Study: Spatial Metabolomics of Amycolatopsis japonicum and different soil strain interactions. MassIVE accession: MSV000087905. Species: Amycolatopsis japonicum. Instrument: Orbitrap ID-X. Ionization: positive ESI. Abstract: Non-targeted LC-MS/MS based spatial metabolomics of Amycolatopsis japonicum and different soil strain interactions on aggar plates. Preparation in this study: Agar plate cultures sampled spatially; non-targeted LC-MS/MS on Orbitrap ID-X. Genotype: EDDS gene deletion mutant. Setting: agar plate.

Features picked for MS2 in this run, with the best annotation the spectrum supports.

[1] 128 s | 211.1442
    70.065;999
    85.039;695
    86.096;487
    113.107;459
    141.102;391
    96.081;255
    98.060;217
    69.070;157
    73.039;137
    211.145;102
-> Composition C11H19N2O2+; not identified further.
Fragment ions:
69.070 C5H9+ (C6H10N2O2 lost)
70.065 C4H8N+ (C7H11NO2 lost)
73.039 C2H5N2O+ (C9H14O lost)
85.039 C3H5N2O+ (C8H14O lost)
86.096 C5H12N+ (C6H7NO2 lost)
96.081 C6H10N+ (C5H9NO2 lost)
98.060 C5H8NO+ (C6H11NO lost)
113.107 C6H13N2+ (C5H6O2 lost)
141.102 C7H13N2O+ (C4H6O lost)
211.145 C11H19N2O2+ precursor

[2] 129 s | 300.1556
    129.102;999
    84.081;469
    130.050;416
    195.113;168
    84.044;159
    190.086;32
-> Composition C13H22N3O5+; not identified further.
Fragment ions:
84.044 C4H6NO+
84.081 C5H10N+
129.102 C6H13N2O+ (C7H9NO4 lost)
130.050 C5H8NO3+ (C8H14N2O2 lost)
195.113 C10H15N2O2+ (C3H7NO3 lost)
Ranked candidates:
CC(=O)NC(CCC(=O)NC1CCCCNC1=O)C(=O)O as [M+H]+ (in silico): 0.19
CC(=O)NC(CCC(=O)O)C(=O)NC(CCCCN)C(=O)O as [M+H-H2O]+: 0.10
not listed: 0.71

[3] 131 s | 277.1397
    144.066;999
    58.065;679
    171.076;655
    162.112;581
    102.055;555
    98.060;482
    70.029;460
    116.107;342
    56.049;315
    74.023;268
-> Ion C11H21N2O6+, likely [M+H]+ of C11H20N2O6; structure open. Likely class: Peptidomimetics.
Fragment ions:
56.049 C3H6N+
58.065 C3H8N+
70.029 C3H4NO+
74.023 C2H4NO2+
98.060 C5H8NO+ (C6H13NO5 lost)
102.055 C4H8NO2+ (C7H13NO4 lost)
116.107 C6H14NO+ (C5H7NO5 lost)
144.066 C6H10NO3+ (C5H11NO3 lost)
162.112 C7H16NO3+ (C4H5NO3 lost)
171.076 C7H11N2O3+ (C4H10O3 lost)

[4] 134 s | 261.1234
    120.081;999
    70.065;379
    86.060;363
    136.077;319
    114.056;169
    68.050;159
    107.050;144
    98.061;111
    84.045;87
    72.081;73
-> Ion C14H17N2O3+, likely [M+H]+ of C14H16N2O3; structure open. Likely class: Carboxylic acids and derivatives.
Fragment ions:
68.050 C4H6N+ (C10H11NO3 lost)
70.065 C4H8N+ (C10H9NO3 lost)
72.081 C4H10N+ (C10H7NO3 lost)
84.045 C4H6NO+ (C10H11NO2 lost)
86.060 C4H8NO+ (C10H9NO2 lost)
98.061 C5H8NO+ (C9H9NO2 lost)
107.050 C7H7O+ (C7H10N2O2 lost)
114.056 C5H8NO2+ (C9H9NO lost)
120.081 C8H10N+ (C6H7NO3 lost)
Ranked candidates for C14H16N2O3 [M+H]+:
cyclo(Phe-4-Hyp), O=C1C(Cc2ccccc2)N=C(O)C2CC(O)CN12: 0.30
cyclo(tyrosyl-prolyl), O=C1NC(Cc2ccc(O)cc2)C(=O)N2CCCC12: 0.27
cyclo(-L-Phe-D-6-Hyp), O=C1C(Cc2ccccc2)N=C(O)C2(O)CCCN12: 0.09
O=C1NC(Cc2ccccc2)C(=O)N2CCC(O)C12: 0.03
not listed: 0.31

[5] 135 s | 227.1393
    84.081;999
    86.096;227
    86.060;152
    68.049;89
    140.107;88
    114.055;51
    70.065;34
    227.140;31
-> Ion C11H19N2O3+, likely [M+H]+ of C11H18N2O3; structure open.
Fragment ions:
68.049 C4H6N+ (C7H13NO3 lost)
84.081 C5H10N+ (C6H9NO3 lost)
86.060 C4H8NO+ (C7H11NO2 lost)
86.096 C5H12N+ (C6H7NO3 lost)
114.055 C5H8NO2+ (C6H11NO lost)
140.107 C8H14NO+ (C3H5NO2 lost)
227.140 C11H19N2O3+ precursor
Ranked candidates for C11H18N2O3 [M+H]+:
CC(C)CC1NC(=O)C2C(O)CCN2C1=O: 0.34
cyclo(L-Leu-L-4-Hyp), CC(C)CC1NC(=O)C2CC(O)CN2C1=O: 0.10
CC(C)CC1N=C(O)C2CCC(O)N2C1=O: 0.04
CCC(C)C1NC(=O)C2C(O)CCN2C1=O: 0.04
not listed: 0.48

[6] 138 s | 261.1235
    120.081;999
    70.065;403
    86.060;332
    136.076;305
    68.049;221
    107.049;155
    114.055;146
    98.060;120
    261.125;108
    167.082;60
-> Composition C14H17N2O3+; not identified further.
Fragment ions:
68.049 C4H6N+ (C10H11NO3 lost)
70.065 C4H8N+ (C10H9NO3 lost)
86.060 C4H8NO+ (C10H9NO2 lost)
98.060 C5H8NO+ (C9H9NO2 lost)
107.049 C7H7O+ (C7H10N2O2 lost)
114.055 C5H8NO2+ (C9H9NO lost)
120.081 C8H10N+ (C6H7NO3 lost)
136.076 C8H10NO+ (C6H7NO2 lost)
167.082 C8H11N2O2+ (C6H6O lost)
261.125 C14H17N2O3+ precursor

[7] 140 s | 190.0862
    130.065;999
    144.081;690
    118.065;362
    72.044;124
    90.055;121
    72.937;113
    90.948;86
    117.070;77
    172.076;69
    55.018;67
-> Ion C11H12NO2+, likely [M+H]+ of C11H11NO2; structure open.
Fragment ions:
55.018 C3H3O+ (C8H9NO lost)
72.044 C3H6NO+ (C8H6O lost)
90.055 C3H8NO2+ (C8H4 lost)
117.070 C9H9+ (C2H3NO2 lost)
118.065 C8H8N+ (C3H4O2 lost)
130.065 C9H8N+ (C2H4O2 lost)
144.081 C10H10N+ (CH2O2 lost)
172.076 C11H10NO+ (H2O lost)
Ranked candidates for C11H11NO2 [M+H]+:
2-hydroxy-3-(1H-indol-3-yl)propanal, O=CC(O)Cc1c[nH]c2ccccc12: 0.22
2-hydroxy-3-(1H-indol-2-yl)propanal, O=CC(O)Cc1cc2ccccc2[nH]1: 0.05
not listed: 0.73

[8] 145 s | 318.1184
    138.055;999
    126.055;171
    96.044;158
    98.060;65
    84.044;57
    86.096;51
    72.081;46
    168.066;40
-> Best ion formula, uncertain: C13H20NO8+.
Fragment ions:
72.081 C4H10N+
84.044 C4H6NO+
86.096 C5H12N+
96.044 C5H6NO+
98.060 C5H8NO+
126.055 C6H8NO2+ (C7H12O6 lost)
138.055 C7H8NO2+ (C6H12O6 lost)

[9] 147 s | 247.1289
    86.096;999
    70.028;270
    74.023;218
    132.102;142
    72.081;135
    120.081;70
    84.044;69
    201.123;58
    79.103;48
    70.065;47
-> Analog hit: gamma-Glutamyl-2-aminobutyric acid | CCC(NC(=O)CCC(N)C(=O)O)C(=O)O | [M+H]+ | delta +14.0157 | +CH2. So [M+H]+ of C10H18N2O5. Most simply one more CH2 (methylated form or homolog), position undetermined. The scaffold is a hypothesis.
Fragment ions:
70.028 C3H4NO+ (C7H15NO4 lost)
72.081 C4H10N+ (C6H9NO5 lost)
74.023 C2H4NO2+ (C8H15NO3 lost)
84.044 C4H6NO+ (C6H13NO4 lost)
86.096 C5H12N+ (C5H7NO5 lost)
132.102 C6H14NO2+ (C4H5NO3 lost)
201.123 C9H17N2O3+ (CH2O2 lost)

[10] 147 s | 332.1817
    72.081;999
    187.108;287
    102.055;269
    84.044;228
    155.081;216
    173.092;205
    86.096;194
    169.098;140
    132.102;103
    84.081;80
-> Ion C14H26N3O6+, likely [M+H]+ of C14H25N3O6; structure open.
Fragment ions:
72.081 C4H10N+
84.044 C4H6NO+
84.081 C5H10N+
86.096 C5H12N+
102.055 C4H8NO2+
132.102 C6H14NO2+
155.081 C7H11N2O2+ (C7H15NO4 lost)
173.092 C7H13N2O3+ (C7H13NO3 lost)
187.108 C8H15N2O3+ (C6H11NO3 lost)

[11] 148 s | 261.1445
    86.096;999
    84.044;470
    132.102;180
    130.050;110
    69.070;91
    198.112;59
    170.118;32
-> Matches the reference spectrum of gamma-Glutamylleucine. Formula C11H20N2O5, ion [M+H]+, structure CC(C)CC(NC(=O)CCC(N)C(=O)O)C(=O)O. No standard was run, so an isomer is possible.
Fragment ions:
84.044 C4H6NO+ (C7H15NO4 lost)
86.096 C5H12N+ (C6H9NO5 lost)
130.050 C5H8NO3+ (C6H13NO2 lost)
132.102 C6H14NO2+ (C5H7NO3 lost)
170.118 C9H16NO2+ (C2H5NO3 lost)
198.112 C10H16NO3+ (CH5NO2 lost)

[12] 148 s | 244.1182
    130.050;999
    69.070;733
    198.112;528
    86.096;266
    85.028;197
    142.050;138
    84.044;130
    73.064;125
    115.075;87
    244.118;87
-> Ion C11H18NO5+, likely [M+H]+ of C11H17NO5; structure open.
Fragment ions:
69.070 C5H9+ (C6H9NO5 lost)
73.064 C4H9O+ (C7H9NO4 lost)
84.044 C4H6NO+ (C7H12O4 lost)
85.028 C4H5O2+ (C7H13NO3 lost)
86.096 C5H12N+ (C6H6O5 lost)
115.075 C6H11O2+ (C5H7NO3 lost)
130.050 C5H8NO3+ (C6H10O2 lost)
142.050 C6H8NO3+ (C5H10O2 lost)
198.112 C10H16NO3+ (CH2O2 lost)
244.118 C11H18NO5+ precursor

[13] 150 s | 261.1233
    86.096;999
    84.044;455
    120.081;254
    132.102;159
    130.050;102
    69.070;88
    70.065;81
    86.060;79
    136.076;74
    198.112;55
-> Composition C14H17N2O3+; not identified further.
Fragment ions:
69.070 C5H9+ (C9H8N2O3 lost)
70.065 C4H8N+ (C10H9NO3 lost)
84.044 C4H6NO+ (C10H11NO2 lost)
86.060 C4H8NO+ (C10H9NO2 lost)
86.096 C5H12N+ (C9H5NO3 lost)
120.081 C8H10N+ (C6H7NO3 lost)
130.050 C5H8NO3+ (C9H9N lost)
136.076 C8H10NO+ (C6H7NO2 lost)

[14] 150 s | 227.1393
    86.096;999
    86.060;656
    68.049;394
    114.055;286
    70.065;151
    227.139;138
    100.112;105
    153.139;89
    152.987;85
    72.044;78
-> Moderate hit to cyclo(L-Leu-L-4-Hyp), CC(C)CC1NC(=O)C2CC(O)CN2C1=O; C11H18N2O3 as [M+H]+. The formula is firmer than the structure.
Fragment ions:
68.049 C4H6N+ (C7H13NO3 lost)
70.065 C4H8N+ (C7H11NO3 lost)
72.044 C3H6NO+ (C8H13NO2 lost)
86.060 C4H8NO+ (C7H11NO2 lost)
86.096 C5H12N+ (C6H7NO3 lost)
114.055 C5H8NO2+ (C6H11NO lost)
153.139 C9H17N2+ (C2H2O3 lost)
227.139 C11H19N2O3+ precursor

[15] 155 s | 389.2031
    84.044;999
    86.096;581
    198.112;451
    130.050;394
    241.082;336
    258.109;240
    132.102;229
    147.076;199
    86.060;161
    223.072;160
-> Ion C16H29N4O7+, likely [M+H]+ of C16H28N4O7; structure open.
Fragment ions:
84.044 C4H6NO+
86.060 C4H8NO+
86.096 C5H12N+
130.050 C5H8NO3+
132.102 C6H14NO2+
147.076 C5H11N2O3+
198.112 C10H16NO3+ (C6H13N3O4 lost)
241.082 C10H13N2O5+ (C6H16N2O2 lost)
258.109 C10H16N3O5+ (C6H13NO2 lost)
Ranked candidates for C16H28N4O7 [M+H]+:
Glu-Gln-Leu, CC(C)CC(NC(=O)C(CCC(N)=O)NC(=O)C(N)CCC(=O)O)C(=O)O: 0.13
not listed: 0.87

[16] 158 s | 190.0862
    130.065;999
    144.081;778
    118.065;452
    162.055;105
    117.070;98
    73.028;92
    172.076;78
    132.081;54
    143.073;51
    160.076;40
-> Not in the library, but it fragments like Indolelactic acid (O=C(O)C(O)Cc1c[nH]c2ccccc12) offset by -15.9949 = -O. Ion C11H12NO2+, neutral C11H11NO2. The link is tentative.
Fragment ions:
117.070 C9H9+ (C2H3NO2 lost)
118.065 C8H8N+ (C3H4O2 lost)
130.065 C9H8N+ (C2H4O2 lost)
132.081 C9H10N+ (C2H2O2 lost)
144.081 C10H10N+ (CH2O2 lost)
160.076 C10H10NO+ (CH2O lost)
172.076 C11H10NO+ (H2O lost)

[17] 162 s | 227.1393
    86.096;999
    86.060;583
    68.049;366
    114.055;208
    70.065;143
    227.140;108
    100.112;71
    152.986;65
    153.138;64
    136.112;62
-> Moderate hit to cyclo(L-Leu-L-4-Hyp), CC(C)CC1NC(=O)C2CC(O)CN2C1=O; C11H18N2O3 as [M+H]+. The formula is firmer than the structure.
Fragment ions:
68.049 C4H6N+ (C7H13NO3 lost)
86.060 C4H8NO+ (C7H11NO2 lost)
86.096 C5H12N+ (C6H7NO3 lost)
114.055 C5H8NO2+ (C6H11NO lost)
136.112 C9H14N+ (C2H5NO3 lost)
153.138 C9H17N2+ (C2H2O3 lost)
227.140 C11H19N2O3+ precursor

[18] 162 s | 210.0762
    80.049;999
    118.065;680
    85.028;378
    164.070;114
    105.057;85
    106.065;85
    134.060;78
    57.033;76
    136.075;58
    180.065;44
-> Composition C10H12NO4+; not identified further.
Fragment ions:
57.033 C3H5O+ (C7H7NO3 lost)
80.049 C5H6N+ (C5H6O4 lost)
85.028 C4H5O2+ (C6H7NO2 lost)
106.065 C7H8N+ (C3H4O4 lost)
118.065 C8H8N+ (C2H4O4 lost)
134.060 C8H8NO+ (C2H4O3 lost)
136.075 C8H10NO+ (C2H2O3 lost)
164.070 C9H10NO2+ (CH2O2 lost)
180.065 C9H10NO3+ (CH2O lost)

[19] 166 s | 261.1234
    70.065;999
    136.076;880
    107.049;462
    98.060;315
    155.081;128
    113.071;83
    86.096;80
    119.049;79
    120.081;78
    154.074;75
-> Neutral formula C14H16N2O3 ([M+H]+); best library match cyclo(tyrosyl-prolyl), SMILES O=C1C(Cc2ccc(O)cc2)N=C(O)C2CCCN12.
Fragment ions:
70.065 C4H8N+ pyrrolinium (proline/pyrrolidine immonium)
98.060 C5H8NO+ (C9H9NO2 lost)
107.049 C7H7O+ hydroxybenzyl
113.071 C5H9N2O+ (C9H8O2 lost)
119.049 C8H7O+ (C6H10N2O2 lost)
136.076 C8H10NO+ tyrosine immonium
155.081 C7H11N2O2+ (piece *C1N=C(O)C2CCCN2C1=O)

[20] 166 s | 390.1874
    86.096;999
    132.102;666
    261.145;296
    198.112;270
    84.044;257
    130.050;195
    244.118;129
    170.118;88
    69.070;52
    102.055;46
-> Ion C16H28N3O8+, likely [M+H]+ of C16H27N3O8; structure open. Likely class: Carboxylic acids and derivatives.
Fragment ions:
69.070 C5H9+
84.044 C4H6NO+
86.096 C5H12N+
102.055 C4H8NO2+
130.050 C5H8NO3+
132.102 C6H14NO2+
170.118 C9H16NO2+
198.112 C10H16NO3+ (C6H12N2O5 lost)
244.118 C11H18NO5+ (C5H10N2O3 lost)
261.145 C11H21N2O5+ (C5H7NO3 lost)
Ranked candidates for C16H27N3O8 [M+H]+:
CC(C)CC(NC(=O)CCC(NC(=O)CCC(N)C(=O)O)C(=O)O)C(=O)O (in silico): 0.19
not listed: 0.81

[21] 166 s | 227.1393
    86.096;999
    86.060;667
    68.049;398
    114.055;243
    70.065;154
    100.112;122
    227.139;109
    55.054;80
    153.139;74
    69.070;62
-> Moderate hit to cyclo(L-Leu-L-4-Hyp), CC(C)CC1NC(=O)C2CC(O)CN2C1=O; C11H18N2O3 as [M+H]+. The formula is firmer than the structure.
Fragment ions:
68.049 C4H6N+ (C7H13NO3 lost)
69.070 C5H9+ (C6H10N2O3 lost)
70.065 C4H8N+ (C7H11NO3 lost)
86.060 C4H8NO+ (C7H11NO2 lost)
86.096 C5H12N+ (C6H7NO3 lost)
114.055 C5H8NO2+ (C6H11NO lost)
153.139 C9H17N2+ (C2H2O3 lost)
227.139 C11H19N2O3+ precursor

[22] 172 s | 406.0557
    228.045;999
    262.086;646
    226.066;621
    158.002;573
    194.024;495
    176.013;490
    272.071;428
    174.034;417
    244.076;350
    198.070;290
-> Unassigned.

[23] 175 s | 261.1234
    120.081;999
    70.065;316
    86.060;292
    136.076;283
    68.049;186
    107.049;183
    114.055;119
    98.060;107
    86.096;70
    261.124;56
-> Ion C14H17N2O3+, likely [M+H]+ of C14H16N2O3; structure open.
Fragment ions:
68.049 C4H6N+ (C10H11NO3 lost)
70.065 C4H8N+ (C10H9NO3 lost)
86.060 C4H8NO+ (C10H9NO2 lost)
86.096 C5H12N+ (C9H5NO3 lost)
98.060 C5H8NO+ (C9H9NO2 lost)
107.049 C7H7O+ (C7H10N2O2 lost)
114.055 C5H8NO2+ (C9H9NO lost)
120.081 C8H10N+ (C6H7NO3 lost)
136.076 C8H10NO+ (C6H7NO2 lost)
261.124 C14H17N2O3+ precursor
Ranked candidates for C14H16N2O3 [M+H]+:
cyclo(Phe-4-Hyp), O=C1C(Cc2ccccc2)N=C(O)C2CC(O)CN12: 0.30
cyclo(tyrosyl-prolyl), O=C1NC(Cc2ccc(O)cc2)C(=O)N2CCCC12: 0.27
cyclo(-L-Phe-D-6-Hyp), O=C1C(Cc2ccccc2)N=C(O)C2(O)CCCN12: 0.09
O=C1NC(Cc2ccccc2)C(=O)N2CCC(O)C12: 0.03
not listed: 0.31

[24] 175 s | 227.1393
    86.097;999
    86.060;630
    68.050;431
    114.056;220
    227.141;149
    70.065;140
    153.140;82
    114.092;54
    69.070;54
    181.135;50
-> Tentative: cyclo(L-Leu-L-4-Hyp) (C11H18N2O3, [M+H]+), CC(C)CC1NC(=O)C2CC(O)CN2C1=O, or a close isomer.
Fragment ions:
68.050 C4H6N+ (C7H13NO3 lost)
69.070 C5H9+ (C6H10N2O3 lost)
70.065 C4H8N+ (C7H11NO3 lost)
86.060 C4H8NO+ (C7H11NO2 lost)
86.097 C5H12N+ (C6H7NO3 lost)
114.056 C5H8NO2+ (C6H11NO lost)
114.092 C6H12NO+ (C5H7NO2 lost)
227.141 C11H19N2O3+ precursor

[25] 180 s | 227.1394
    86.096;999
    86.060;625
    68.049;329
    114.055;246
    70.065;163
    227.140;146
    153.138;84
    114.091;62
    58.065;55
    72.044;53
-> [M+H]+ of C11H18N2O3. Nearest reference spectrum cyclo(L-Leu-L-4-Hyp), OC1CC2C(=O)NC(CC(C)C)C(=O)N2C1; the fit is partial, so an isomer is as likely.
Fragment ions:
58.065 C3H8N+ (C8H11NO3 lost)
68.049 C4H6N+ (C7H13NO3 lost)
70.065 C4H8N+ (C7H11NO3 lost)
72.044 C3H6NO+ (C8H13NO2 lost)
86.060 C4H8NO+ (C7H11NO2 lost)
86.096 C5H12N+ (C6H7NO3 lost)
114.055 C5H8NO2+ (C6H11NO lost)
114.091 C6H12NO+ (C5H7NO2 lost)
153.138 C9H17N2+ (C2H2O3 lost)
227.140 C11H19N2O3+ precursor

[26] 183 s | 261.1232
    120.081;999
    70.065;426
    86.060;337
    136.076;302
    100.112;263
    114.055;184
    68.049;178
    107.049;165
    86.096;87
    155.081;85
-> Composition C14H17N2O3+; not identified further. Likely class: Carboxylic acids and derivatives.
Fragment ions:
68.049 C4H6N+ (C10H11NO3 lost)
70.065 C4H8N+ (C10H9NO3 lost)
86.060 C4H8NO+ (C10H9NO2 lost)
86.096 C5H12N+ (C9H5NO3 lost)
107.049 C7H7O+ (C7H10N2O2 lost)
114.055 C5H8NO2+ (C9H9NO lost)
120.081 C8H10N+ (C6H7NO3 lost)
136.076 C8H10NO+ (C6H7NO2 lost)
155.081 C7H11N2O2+ (C7H6O lost)

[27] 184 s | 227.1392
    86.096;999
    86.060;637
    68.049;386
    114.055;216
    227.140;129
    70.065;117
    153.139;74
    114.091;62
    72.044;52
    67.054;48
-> Level 3: C11H18N2O3 | [M+H]+ | cyclo(L-Leu-L-4-Hyp) or isomer | CC(C)CC1NC(=O)C2CC(O)CN2C1=O.
Fragment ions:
68.049 C4H6N+ (C7H13NO3 lost)
86.060 C4H8NO+ (C7H11NO2 lost)
86.096 C5H12N+ (C6H7NO3 lost)
114.055 C5H8NO2+ (C6H11NO lost)
114.091 C6H12NO+ (C5H7NO2 lost)
153.139 C9H17N2+ (C2H2O3 lost)
227.140 C11H19N2O3+ precursor

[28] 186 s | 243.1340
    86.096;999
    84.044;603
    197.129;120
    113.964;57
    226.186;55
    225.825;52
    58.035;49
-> Composition C11H19N2O4+; not identified further. Likely class: Carboxylic acids and derivatives.
Fragment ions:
84.044 C4H6NO+ (C7H13NO3 lost)
86.096 C5H12N+ (C6H7NO4 lost)
197.129 C10H17N2O2+ (CH2O2 lost)

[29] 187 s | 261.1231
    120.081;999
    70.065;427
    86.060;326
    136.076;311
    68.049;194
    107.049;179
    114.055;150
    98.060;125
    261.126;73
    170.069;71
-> Composition C14H17N2O3+; not identified further.
Fragment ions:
68.049 C4H6N+ (C10H11NO3 lost)
70.065 C4H8N+ (C10H9NO3 lost)
86.060 C4H8NO+ (C10H9NO2 lost)
98.060 C5H8NO+ (C9H9NO2 lost)
107.049 C7H7O+ (C7H10N2O2 lost)
114.055 C5H8NO2+ (C9H9NO lost)
120.081 C8H10N+ (C6H7NO3 lost)
136.076 C8H10NO+ (C6H7NO2 lost)
261.126 C14H17N2O3+ precursor

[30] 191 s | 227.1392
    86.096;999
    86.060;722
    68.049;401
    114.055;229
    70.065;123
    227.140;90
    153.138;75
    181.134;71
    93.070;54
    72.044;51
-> Tentative: cyclo(L-Leu-L-4-Hyp) (C11H18N2O3, [M+H]+), CC(C)CC1NC(=O)C2CC(O)CN2C1=O, or a close isomer.
Fragment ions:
68.049 C4H6N+ (C7H13NO3 lost)
86.060 C4H8NO+ (C7H11NO2 lost)
86.096 C5H12N+ (C6H7NO3 lost)
114.055 C5H8NO2+ (C6H11NO lost)
153.138 C9H17N2+ (C2H2O3 lost)
181.134 C10H17N2O+ (CH2O2 lost)
227.140 C11H19N2O3+ precursor
